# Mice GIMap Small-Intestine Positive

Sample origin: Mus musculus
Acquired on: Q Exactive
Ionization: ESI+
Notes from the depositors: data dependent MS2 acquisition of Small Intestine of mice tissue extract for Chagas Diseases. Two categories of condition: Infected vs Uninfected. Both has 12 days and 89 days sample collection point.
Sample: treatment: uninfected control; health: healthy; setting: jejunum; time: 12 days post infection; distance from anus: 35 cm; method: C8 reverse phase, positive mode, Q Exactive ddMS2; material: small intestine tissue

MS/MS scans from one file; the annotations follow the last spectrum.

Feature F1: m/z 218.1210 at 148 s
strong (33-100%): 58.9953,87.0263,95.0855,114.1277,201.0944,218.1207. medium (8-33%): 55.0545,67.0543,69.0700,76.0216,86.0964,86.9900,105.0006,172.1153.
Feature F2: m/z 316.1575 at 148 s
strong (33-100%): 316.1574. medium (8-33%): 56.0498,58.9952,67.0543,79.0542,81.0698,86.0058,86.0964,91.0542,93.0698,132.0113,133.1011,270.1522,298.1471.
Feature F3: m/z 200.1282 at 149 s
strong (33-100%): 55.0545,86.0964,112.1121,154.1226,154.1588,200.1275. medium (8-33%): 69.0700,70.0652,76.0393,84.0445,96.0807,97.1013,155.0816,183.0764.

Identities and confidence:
F1 (218.1210): Ion C10H20NO2S+, likely [M+H]+ of C10H19NO2S; structure open. Class: Carboxylic acids and derivatives.
Peak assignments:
  m/z 55.0545 C4H7+
  m/z 58.9953 C2H3S+
  m/z 67.0543 C5H7+
  m/z 69.0700 C5H9+
  m/z 76.0216 C2H6NS+
  m/z 86.0964 C5H12N+
  m/z 86.9900 C3H3OS+
  m/z 87.0263 C4H7S+
  m/z 95.0855 C7H11+
  m/z 105.0006 C3H5O2S+
  m/z 114.1277 C7H16N+
  m/z 172.1153 C9H18NS+
  m/z 201.0944 C10H17O2S+
  m/z 218.1207 precursor
Structure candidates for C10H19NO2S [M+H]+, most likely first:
  2-hexyl-1,3-thiazolidine-4-carboxylic acid, CCCCCCC1NC(C(=O)O)CS1 (0.38)
  not listed (0.62)
F2 (316.1575): Ion C15H26NO4S+, likely [M+H]+ of C15H25NO4S; structure open. Class: Carboxylic acids and derivatives. Confidence 0.76.
Peak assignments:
  m/z 56.0498 C3H6N+
  m/z 58.9952 C2H3S+
  m/z 67.0543 C5H7+
  m/z 79.0542 C6H7+
  m/z 81.0698 C6H9+
  m/z 86.0058 C3H4NS+
  m/z 86.0964 C5H12N+
  m/z 91.0542 C7H7+
  m/z 93.0698 C7H9+
  m/z 132.0113 C4H6NO2S+
  m/z 133.1011 C10H13+
  m/z 270.1522 C14H24NO2S+
  m/z 298.1471 C15H24NO3S+
  m/z 316.1574 precursor
Structure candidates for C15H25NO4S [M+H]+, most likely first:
  O=C(O)CCCCCCC=CCCC1NC(C(=O)O)CS1 (in silico) (0.13)
  not listed (0.87)
F3 (200.1282): Composition C10H18NO3+; not identified further.
Peak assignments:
  m/z 55.0545 C4H7+
  m/z 69.0700 C5H9+
  m/z 70.0652 C4H8N+
  m/z 76.0393 C2H6NO2+
  m/z 84.0445 C4H6NO+
  m/z 86.0964 C5H12N+
  m/z 96.0807 C6H10N+
  m/z 97.1013 C7H13+
  m/z 112.1121 C7H14N+
  m/z 154.1226 C9H16NO+
  m/z 200.1275 precursor
